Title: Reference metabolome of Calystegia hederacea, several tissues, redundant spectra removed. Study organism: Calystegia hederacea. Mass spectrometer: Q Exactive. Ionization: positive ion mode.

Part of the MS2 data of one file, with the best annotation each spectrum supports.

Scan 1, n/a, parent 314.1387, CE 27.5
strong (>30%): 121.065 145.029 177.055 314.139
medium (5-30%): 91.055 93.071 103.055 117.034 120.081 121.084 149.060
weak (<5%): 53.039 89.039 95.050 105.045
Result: C18H19NO4, seen as [M+H]+. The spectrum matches feruloyltyramine, COc1cc(C=CC(=O)NCCc2ccc(O)cc2)ccc1O (MSI level 2). Isomers are not excluded.
Peak assignments: 53.039 = C4H5+; 89.039 = C7H5+; 91.055 = C7H7+ benzyl/tropylium; 93.071 = C7H9+; 95.050 = C6H7O+; 103.055 = C8H7+; 117.034 = C8H5O+; 121.065 = C8H9O+; 145.029 = C9H5O2+; 149.060 = C9H9O2+; 177.055 = C10H9O3+ feruloyl acylium; 314.139 = C18H20NO4+ (precursor)

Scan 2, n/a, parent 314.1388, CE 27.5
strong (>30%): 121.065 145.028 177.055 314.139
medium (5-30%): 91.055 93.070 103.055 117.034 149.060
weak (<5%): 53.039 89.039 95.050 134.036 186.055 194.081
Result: Level 2: feruloyltyramine | C18H19NO4 | [M+H]+ | COc1cc(C=CC(=O)NCCc2ccc(O)cc2)ccc1O. (Benzenoids / Phenols).
Peak assignments: 53.039 = C4H5+; 89.039 = C7H5+; 91.055 = C7H7+ benzyl/tropylium; 93.070 = C7H9+; 95.050 = C6H7O+; 103.055 = C8H7+; 117.034 = C8H5O+; 121.065 = C8H9O+; 145.028 = C9H5O2+; 149.060 = C9H9O2+; 177.055 = C10H9O3+ feruloyl acylium; 194.081 = C10H12NO3+; 314.139 = C18H20NO4+ (precursor)

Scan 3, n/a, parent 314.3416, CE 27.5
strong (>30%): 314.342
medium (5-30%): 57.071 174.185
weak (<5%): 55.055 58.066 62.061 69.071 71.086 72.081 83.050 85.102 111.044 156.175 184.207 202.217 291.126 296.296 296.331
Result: C20H44NO+; most likely C20H43NO as [M+H]+. No structure assigned. Estimated probability 0.96.
Peak assignments: 55.055 = C4H7+; 57.071 = C4H9+; 58.066 = C3H8N+; 62.061 = C2H8NO+; 69.071 = C5H9+; 71.086 = C5H11+; 72.081 = C4H10N+; 85.102 = C6H13+; 156.175 = C10H22N+; 174.185 = C10H24NO+; 184.207 = C12H26N+; 202.217 = C12H28NO+; 296.331 = C20H42N+; 314.342 = C20H44NO+ (precursor)
Possible structures for C20H43NO [M+H]+ (probability): 2-[decyl(octyl)amino]ethanol, CCCCCCCCCCN(CCO)CCCCCCCC: 44%; not listed: 56%

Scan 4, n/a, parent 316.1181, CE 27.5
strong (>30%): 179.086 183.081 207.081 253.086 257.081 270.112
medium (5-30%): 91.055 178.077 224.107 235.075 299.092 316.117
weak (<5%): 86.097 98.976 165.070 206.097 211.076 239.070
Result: C17H18NO5+; most likely C17H17NO5 as [M+H]+. No structure assigned. Class: Carboxylic acids and derivatives. Estimated probability 0.99.
Peak assignments: 86.097 = C5H12N+; 91.055 = C7H7+; 165.070 = C13H9+; 179.086 = C14H11+; 183.081 = C13H11O+; 207.081 = C15H11O+; 211.076 = C14H11O2+; 224.107 = C15H14NO+; 235.075 = C16H11O2+; 239.070 = C15H11O3+; 253.086 = C16H13O3+; 257.081 = C15H13O4+; 270.112 = C16H16NO3+; 299.092 = C17H15O5+; 316.117 = C17H18NO5+ (precursor)

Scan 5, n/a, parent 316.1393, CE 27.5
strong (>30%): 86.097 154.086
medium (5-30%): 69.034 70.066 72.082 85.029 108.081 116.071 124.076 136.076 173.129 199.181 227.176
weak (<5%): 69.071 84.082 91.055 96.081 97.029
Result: Ion formula C14H22NO7+; adduct and structure open. Estimated probability 0.98.
Peak assignments: 69.034 = C4H5O+; 70.066 = C4H8N+; 72.082 = C4H10N+; 85.029 = C4H5O2+; 86.097 = C5H12N+; 91.055 = C7H7+; 97.029 = C5H5O2+; 108.081 = C7H10N+; 116.071 = C5H10NO2+; 124.076 = C7H10NO+; 136.076 = C8H10NO+; 154.086 = C8H12NO2+

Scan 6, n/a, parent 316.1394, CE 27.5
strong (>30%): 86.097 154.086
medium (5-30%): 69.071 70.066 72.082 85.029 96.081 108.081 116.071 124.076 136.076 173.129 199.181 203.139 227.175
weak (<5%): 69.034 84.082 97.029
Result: Ion formula C14H22NO7+; adduct and structure open. Estimated probability 0.98.
Peak assignments: 69.034 = C4H5O+; 69.071 = C5H9+; 70.066 = C4H8N+; 72.082 = C4H10N+; 84.082 = C5H10N+; 85.029 = C4H5O2+; 86.097 = C5H12N+; 96.081 = C6H10N+; 108.081 = C7H10N+; 116.071 = C5H10NO2+; 124.076 = C7H10NO+; 136.076 = C8H10NO+; 154.086 = C8H12NO2+

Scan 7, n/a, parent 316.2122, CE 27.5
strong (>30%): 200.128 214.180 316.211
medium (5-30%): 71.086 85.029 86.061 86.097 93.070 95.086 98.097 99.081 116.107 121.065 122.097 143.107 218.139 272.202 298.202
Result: C16H30NO5+; most likely C16H29NO5 as [M+H]+. No structure assigned. Estimated probability 0.82.
Peak assignments: 71.086 = C5H11+; 85.029 = C4H5O2+; 86.061 = C4H8NO+; 86.097 = C5H12N+; 93.070 = C7H9+; 95.086 = C7H11+; 98.097 = C6H12N+; 99.081 = C6H11O+; 116.107 = C6H14NO+; 121.065 = C8H9O+; 122.097 = C8H12N+; 143.107 = C8H15O2+; 200.128 = C10H18NO3+; 214.180 = C12H24NO2+; 218.139 = C10H20NO4+; 298.202 = C16H28NO4+; 316.211 = C16H30NO5+ (precursor)

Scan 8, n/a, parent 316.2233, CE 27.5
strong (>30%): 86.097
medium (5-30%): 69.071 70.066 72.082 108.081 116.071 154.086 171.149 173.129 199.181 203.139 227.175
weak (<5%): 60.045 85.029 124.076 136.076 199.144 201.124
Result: C15H30N3O4+; most likely C15H29N3O4 as [M+H]+. No structure assigned. Estimated probability 0.96.
Peak assignments: 69.071 = C5H9+; 70.066 = C4H8N+; 72.082 = C4H10N+; 86.097 = C5H12N+; 108.081 = C7H10N+; 116.071 = C5H10NO2+; 124.076 = C7H10NO+; 154.086 = C8H12NO2+; 171.149 = C9H19N2O+; 173.129 = C8H17N2O2+; 199.144 = C10H19N2O2+; 199.181 = C11H23N2O+; 203.139 = C9H19N2O3+; 227.175 = C12H23N2O2+

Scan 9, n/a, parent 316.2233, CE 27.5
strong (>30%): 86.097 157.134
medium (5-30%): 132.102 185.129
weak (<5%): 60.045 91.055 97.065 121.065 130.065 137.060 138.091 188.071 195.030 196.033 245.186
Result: C15H30N3O4+; most likely C15H29N3O4 as [M+H]+. No structure assigned. Estimated probability 0.98.
Peak assignments: 86.097 = C5H12N+; 132.102 = C6H14NO2+; 157.134 = C8H17N2O+; 185.129 = C9H17N2O2+
Possible structures for C15H29N3O4 [M+H]+ (probability): Ala-Ile-Ile, CCC(C)C(NC(=O)C(NC(=O)C(C)N)C(C)CC)C(=O)O: 8%; Ala-Ile-Leu, CCC(C)C(NC(=O)C(C)N)C(=O)NC(CC(C)C)C(=O)O: 6%; Ala-Leu-Ile, CCC(C)C(NC(=O)C(CC(C)C)NC(=O)C(C)N)C(=O)O: 5%; Ala-Leu-Leu, CC(C)CC(NC(=O)C(CC(C)C)NC(=O)C(C)N)C(=O)O: 3%; not listed: 78%

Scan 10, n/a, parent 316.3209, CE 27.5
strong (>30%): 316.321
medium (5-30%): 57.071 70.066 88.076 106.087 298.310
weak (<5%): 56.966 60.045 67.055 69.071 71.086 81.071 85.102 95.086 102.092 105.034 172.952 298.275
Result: Ion formula C19H42NO2+; adduct and structure open. Estimated probability 1.00.
Peak assignments: 57.071 = C4H9+; 67.055 = C5H7+; 69.071 = C5H9+; 71.086 = C5H11+; 81.071 = C6H9+; 85.102 = C6H13+; 95.086 = C7H11+; 316.321 = C19H42NO2+ (precursor)

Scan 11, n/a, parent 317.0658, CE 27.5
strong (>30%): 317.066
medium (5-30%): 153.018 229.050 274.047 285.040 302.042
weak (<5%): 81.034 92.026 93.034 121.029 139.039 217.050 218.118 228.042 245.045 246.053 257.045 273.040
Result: Ion formula C16H13O7+; adduct and structure open. Class: Flavonoids. Estimated probability 1.00.
Peak assignments: 81.034 = C5H5O+; 92.026 = C6H4O+•; 93.034 = C6H5O+; 121.029 = C7H5O2+; 139.039 = C7H7O3+; 153.018 = C7H5O4+; 217.050 = C12H9O4+; 228.042 = C13H8O4+•; 229.050 = C13H9O4+; 245.045 = C13H9O5+; 246.053 = C13H10O5+•; 257.045 = C14H9O5+; 273.040 = C14H9O6+; 274.047 = C14H10O6+•; 285.040 = C15H9O6+; 302.042 = C15H10O7+•; 317.066 = C16H13O7+ (precursor)

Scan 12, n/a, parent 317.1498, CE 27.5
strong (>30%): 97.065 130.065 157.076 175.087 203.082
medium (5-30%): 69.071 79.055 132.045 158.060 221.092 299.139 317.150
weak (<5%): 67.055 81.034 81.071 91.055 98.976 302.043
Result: C17H21N2O4+; most likely C17H20N2O4 as [M+H]+. No structure assigned. Estimated probability 0.93.
Peak assignments: 69.071 = C5H9+; 79.055 = C6H7+; 97.065 = C6H9O+; 130.065 = C9H8N+; 132.045 = C8H6NO+; 157.076 = C10H9N2+; 158.060 = C10H8NO+; 175.087 = C10H11N2O+; 203.082 = C11H11N2O2+; 221.092 = C11H13N2O3+; 299.139 = C17H19N2O3+; 317.150 = C17H21N2O4+ (precursor)

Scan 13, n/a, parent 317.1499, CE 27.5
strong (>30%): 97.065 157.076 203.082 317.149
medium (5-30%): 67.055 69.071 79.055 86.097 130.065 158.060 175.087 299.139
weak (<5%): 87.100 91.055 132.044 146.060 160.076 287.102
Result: C17H21N2O4+; most likely C17H20N2O4 as [M+H]+. No structure assigned. Estimated probability 0.93.
Peak assignments: 67.055 = C5H7+; 69.071 = C5H9+; 79.055 = C6H7+; 86.097 = C5H12N+; 97.065 = C6H9O+; 130.065 = C9H8N+; 157.076 = C10H9N2+; 158.060 = C10H8NO+; 175.087 = C10H11N2O+; 203.082 = C11H11N2O2+; 299.139 = C17H19N2O3+; 317.149 = C17H21N2O4+ (precursor)

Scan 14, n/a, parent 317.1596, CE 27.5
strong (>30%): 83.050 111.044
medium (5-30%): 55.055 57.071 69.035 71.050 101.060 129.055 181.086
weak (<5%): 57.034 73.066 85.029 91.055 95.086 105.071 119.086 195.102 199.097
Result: Ion formula C15H25O7+; adduct and structure open. Estimated probability 0.96.
Peak assignments: 55.055 = C4H7+; 57.034 = C3H5O+; 57.071 = C4H9+; 69.035 = C4H5O+; 71.050 = C4H7O+; 83.050 = C5H7O+; 101.060 = C5H9O2+; 111.044 = C6H7O2+; 129.055 = C6H9O3+; 181.086 = C10H13O3+

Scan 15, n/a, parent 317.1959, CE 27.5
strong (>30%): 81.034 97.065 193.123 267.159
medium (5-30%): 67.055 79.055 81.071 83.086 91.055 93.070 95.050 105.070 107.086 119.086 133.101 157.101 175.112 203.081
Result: C16H29O6+; most likely C16H28O6 as [M+H]+. No structure assigned. Estimated probability 0.96.
Peak assignments: 67.055 = C5H7+; 79.055 = C6H7+; 81.034 = C5H5O+; 81.071 = C6H9+; 83.086 = C6H11+; 91.055 = C7H7+; 93.070 = C7H9+; 95.050 = C6H7O+; 97.065 = C6H9O+; 105.070 = C8H9+; 107.086 = C8H11+; 119.086 = C9H11+; 133.101 = C10H13+; 157.101 = C12H13+; 267.159 = C15H23O4+

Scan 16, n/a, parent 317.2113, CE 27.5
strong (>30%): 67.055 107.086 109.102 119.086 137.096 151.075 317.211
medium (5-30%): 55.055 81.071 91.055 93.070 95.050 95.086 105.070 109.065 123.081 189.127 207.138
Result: C20H29O3+; most likely C20H28O3 as [M+H]+. No structure assigned. Estimated probability 0.79.
Peak assignments: 55.055 = C4H7+; 67.055 = C5H7+; 81.071 = C6H9+; 91.055 = C7H7+; 93.070 = C7H9+; 95.050 = C6H7O+; 95.086 = C7H11+; 105.070 = C8H9+; 107.086 = C8H11+; 109.065 = C7H9O+; 109.102 = C8H13+; 119.086 = C9H11+; 123.081 = C8H11O+; 137.096 = C9H13O+; 151.075 = C9H11O2+; 189.127 = C13H17O+; 207.138 = C13H19O2+; 317.211 = C20H29O3+ (precursor)
Possible structures for C20H28O3 [M+H]+ (probability): hydroxyretinoate, CC(C=CC1=C(C)C(O)CCC1(C)C)=CC=CC(C)=CC(=O)O: 18%; CC(C=CC1=C(C)C(=O)C(O)CC1(C)C)=CC=CC(C)=CCO: 7%; CC(C=CC=C(C)C=CC(=O)C1(C)CC(O)CC1(C)C)=CC=O: 5%; CC(C=CC=C(C)C=CC12OC1(C)CC(O)CC2(C)C)=CC=O (in silico): 3%; not listed: 67%

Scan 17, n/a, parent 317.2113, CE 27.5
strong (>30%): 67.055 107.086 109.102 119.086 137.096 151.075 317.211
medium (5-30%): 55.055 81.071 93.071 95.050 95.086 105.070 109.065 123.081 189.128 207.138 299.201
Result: C20H29O3+; most likely C20H28O3 as [M+H]+. No structure assigned. Estimated probability 0.79.
Peak assignments: 55.055 = C4H7+; 67.055 = C5H7+; 81.071 = C6H9+; 93.071 = C7H9+; 95.050 = C6H7O+; 95.086 = C7H11+; 105.070 = C8H9+; 107.086 = C8H11+; 109.065 = C7H9O+; 109.102 = C8H13+; 119.086 = C9H11+; 123.081 = C8H11O+; 137.096 = C9H13O+; 151.075 = C9H11O2+; 189.128 = C13H17O+; 207.138 = C13H19O2+; 299.201 = C20H27O2+; 317.211 = C20H29O3+ (precursor)
Possible structures for C20H28O3 [M+H]+ (probability): hydroxyretinoate, CC(C=CC1=C(C)C(O)CCC1(C)C)=CC=CC(C)=CC(=O)O: 18%; CC(C=CC1=C(C)C(=O)C(O)CC1(C)C)=CC=CC(C)=CCO: 7%; CC(C=CC=C(C)C=CC(=O)C1(C)CC(O)CC1(C)C)=CC=O: 5%; CC(C=CC=C(C)C=CC12OC1(C)CC(O)CC2(C)C)=CC=O (in silico): 3%; not listed: 67%

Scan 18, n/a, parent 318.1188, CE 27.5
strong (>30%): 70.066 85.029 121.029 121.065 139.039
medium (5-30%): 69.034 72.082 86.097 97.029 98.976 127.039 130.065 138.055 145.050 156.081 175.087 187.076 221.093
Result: Ion formula C13H20NO8+; adduct and structure open. Class: Organooxygen compounds. Estimated probability 1.00.
Peak assignments: 69.034 = C4H5O+; 85.029 = C4H5O2+; 97.029 = C5H5O2+; 121.029 = C7H5O2+; 121.065 = C8H9O+; 127.039 = C6H7O3+; 139.039 = C7H7O3+; 145.050 = C6H9O4+; 156.081 = C11H10N+; 187.076 = C12H11O2+

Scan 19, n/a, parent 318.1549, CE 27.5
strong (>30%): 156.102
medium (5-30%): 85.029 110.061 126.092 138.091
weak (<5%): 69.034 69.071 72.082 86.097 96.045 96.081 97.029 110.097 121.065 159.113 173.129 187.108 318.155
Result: C14H24NO7+; most likely C14H23NO7 as [M+H]+. No structure assigned. Estimated probability 0.98.
Peak assignments: 85.029 = C4H5O2+; 110.061 = C6H8NO+; 126.092 = C7H12NO+; 138.091 = C8H12NO+; 156.102 = C8H14NO2+; 318.155 = C14H24NO7+ (precursor)

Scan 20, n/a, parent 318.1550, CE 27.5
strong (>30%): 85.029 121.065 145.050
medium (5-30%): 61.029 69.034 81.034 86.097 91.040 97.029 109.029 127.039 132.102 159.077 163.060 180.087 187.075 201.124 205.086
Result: Ion formula C14H24NO7+; adduct and structure open. Estimated probability 1.00.
Peak assignments: 61.029 = C2H5O2+; 69.034 = C4H5O+; 81.034 = C5H5O+; 85.029 = C4H5O2+; 91.040 = C3H7O3+; 97.029 = C5H5O2+; 109.029 = C6H5O2+; 121.065 = C8H9O+; 127.039 = C6H7O3+; 145.050 = C6H9O4+; 163.060 = C6H11O5+; 180.087 = C6H14NO5+; 205.086 = C12H13O3+

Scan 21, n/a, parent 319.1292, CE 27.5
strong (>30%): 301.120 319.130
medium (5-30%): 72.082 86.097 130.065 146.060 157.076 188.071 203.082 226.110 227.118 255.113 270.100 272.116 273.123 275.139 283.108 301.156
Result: C16H19N2O5+; most likely C16H18N2O5 as [M+H]+. No structure assigned. Estimated probability 0.74.
Peak assignments: 72.082 = C4H10N+; 86.097 = C5H12N+; 130.065 = C9H8N+; 146.060 = C9H8NO+; 157.076 = C10H9N2+; 188.071 = C11H10NO2+; 203.082 = C11H11N2O2+; 227.118 = C14H15N2O+; 255.113 = C15H15N2O2+; 270.100 = C15H14N2O3+•; 272.116 = C15H16N2O3+•; 273.123 = C15H17N2O3+; 275.139 = C15H19N2O3+; 283.108 = C16H15N2O3+; 301.120 = C16H17N2O4+; 319.130 = C16H19N2O5+ (precursor)

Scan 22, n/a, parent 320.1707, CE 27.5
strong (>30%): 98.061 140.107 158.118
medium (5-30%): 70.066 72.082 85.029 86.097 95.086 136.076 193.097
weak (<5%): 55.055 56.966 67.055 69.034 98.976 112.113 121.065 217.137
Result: C14H26NO7+; most likely C14H25NO7 as [M+H]+. No structure assigned. Estimated probability 0.93.
Peak assignments: 69.034 = C4H5O+; 70.066 = C4H8N+; 72.082 = C4H10N+; 85.029 = C4H5O2+; 86.097 = C5H12N+; 95.086 = C7H11+; 98.061 = C5H8NO+; 112.113 = C7H14N+; 136.076 = C8H10NO+; 140.107 = C8H14NO+; 158.118 = C8H16NO2+
Possible structures for C14H25NO7 [M+H]+ (probability): CC(CC1CCCC(=O)N1)OC1OC(CO)C(O)C(O)C1O (in silico): 20%; not listed: 80%

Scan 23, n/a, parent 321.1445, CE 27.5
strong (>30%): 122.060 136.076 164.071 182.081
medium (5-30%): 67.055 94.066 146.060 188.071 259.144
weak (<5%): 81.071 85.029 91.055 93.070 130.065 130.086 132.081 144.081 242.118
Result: Ion formula C16H21N2O5+; adduct and structure open. Estimated probability 0.98.
Peak assignments: 67.055 = C5H7+; 94.066 = C6H8N+; 122.060 = C7H8NO+; 136.076 = C8H10NO+; 146.060 = C9H8NO+; 164.071 = C9H10NO2+; 182.081 = C9H12NO3+; 188.071 = C11H10NO2+; 259.144 = C15H19N2O2+

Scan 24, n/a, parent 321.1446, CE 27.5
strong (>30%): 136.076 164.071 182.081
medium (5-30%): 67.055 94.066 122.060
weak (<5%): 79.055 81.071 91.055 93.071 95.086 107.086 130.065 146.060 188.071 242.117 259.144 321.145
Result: Ion formula C16H21N2O5+; adduct and structure open. Estimated probability 0.98.
Peak assignments: 67.055 = C5H7+; 94.066 = C6H8N+; 122.060 = C7H8NO+; 136.076 = C8H10NO+; 164.071 = C9H10NO2+; 182.081 = C9H12NO3+; 321.145 = C16H21N2O5+ (precursor)

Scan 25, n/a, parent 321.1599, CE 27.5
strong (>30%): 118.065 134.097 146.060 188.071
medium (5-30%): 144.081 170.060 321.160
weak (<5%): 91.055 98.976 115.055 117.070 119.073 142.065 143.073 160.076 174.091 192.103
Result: Ion formula C20H21N2O2+; adduct and structure open. Estimated probability 0.99.
Peak assignments: 118.065 = C8H8N+; 134.097 = C9H12N+; 142.065 = C10H8N+; 144.081 = C10H10N+; 146.060 = C9H8NO+; 170.060 = C11H8NO+; 188.071 = C11H10NO2+; 321.160 = C20H21N2O2+ (precursor)

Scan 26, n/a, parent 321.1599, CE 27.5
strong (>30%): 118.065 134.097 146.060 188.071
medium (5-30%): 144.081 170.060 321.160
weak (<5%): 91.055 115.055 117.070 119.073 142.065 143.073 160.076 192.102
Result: Ion formula C20H21N2O2+; adduct and structure open. Estimated probability 0.99.
Peak assignments: 118.065 = C8H8N+; 134.097 = C9H12N+; 142.065 = C10H8N+; 144.081 = C10H10N+; 146.060 = C9H8NO+; 170.060 = C11H8NO+; 188.071 = C11H10NO2+; 321.160 = C20H21N2O2+ (precursor)

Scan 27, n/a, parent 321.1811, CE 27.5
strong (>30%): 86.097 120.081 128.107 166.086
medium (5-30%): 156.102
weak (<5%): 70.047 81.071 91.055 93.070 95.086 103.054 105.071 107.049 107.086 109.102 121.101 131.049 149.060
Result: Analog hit: Phe-C6:0 | CCCCCC(=O)NC(Cc1ccccc1)C(=O)O | [M+H]+ | delta +57.0215 | +C2H3NO. (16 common, 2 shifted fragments) That gives C17H24N2O4 ([M+H]+). The scaffold is a hypothesis.
Peak assignments: 81.071 = C6H9+; 86.097 = C5H12N+; 91.055 = C7H7+; 93.070 = C7H9+; 95.086 = C7H11+; 105.071 = C8H9+; 107.086 = C8H11+; 109.102 = C8H13+; 120.081 = C8H10N+; 121.101 = C9H13+; 128.107 = C7H14NO+; 149.060 = C9H9O2+; 156.102 = C8H14NO2+; 166.086 = C9H12NO2+

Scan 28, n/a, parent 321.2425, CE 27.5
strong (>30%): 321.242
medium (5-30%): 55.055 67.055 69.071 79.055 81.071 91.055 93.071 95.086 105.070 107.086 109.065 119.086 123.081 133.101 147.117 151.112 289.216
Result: Ion formula C20H33O3+; adduct and structure open. Estimated probability 1.00.
Peak assignments: 55.055 = C4H7+; 67.055 = C5H7+; 69.071 = C5H9+; 79.055 = C6H7+; 81.071 = C6H9+; 91.055 = C7H7+; 93.071 = C7H9+; 95.086 = C7H11+; 105.070 = C8H9+; 107.086 = C8H11+; 109.065 = C7H9O+; 119.086 = C9H11+; 123.081 = C8H11O+; 133.101 = C10H13+; 147.117 = C11H15+; 151.112 = C10H15O+; 289.216 = C19H29O2+; 321.242 = C20H33O3+ (precursor)

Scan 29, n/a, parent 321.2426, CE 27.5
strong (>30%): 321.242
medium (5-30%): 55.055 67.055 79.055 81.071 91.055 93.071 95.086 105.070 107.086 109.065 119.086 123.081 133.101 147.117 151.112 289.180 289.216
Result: Ion formula C20H33O3+; adduct and structure open. Estimated probability 1.00.
Peak assignments: 55.055 = C4H7+; 67.055 = C5H7+; 79.055 = C6H7+; 81.071 = C6H9+; 91.055 = C7H7+; 93.071 = C7H9+; 95.086 = C7H11+; 105.070 = C8H9+; 107.086 = C8H11+; 109.065 = C7H9O+; 119.086 = C9H11+; 123.081 = C8H11O+; 133.101 = C10H13+; 147.117 = C11H15+; 151.112 = C10H15O+; 289.216 = C19H29O2+; 321.242 = C20H33O3+ (precursor)
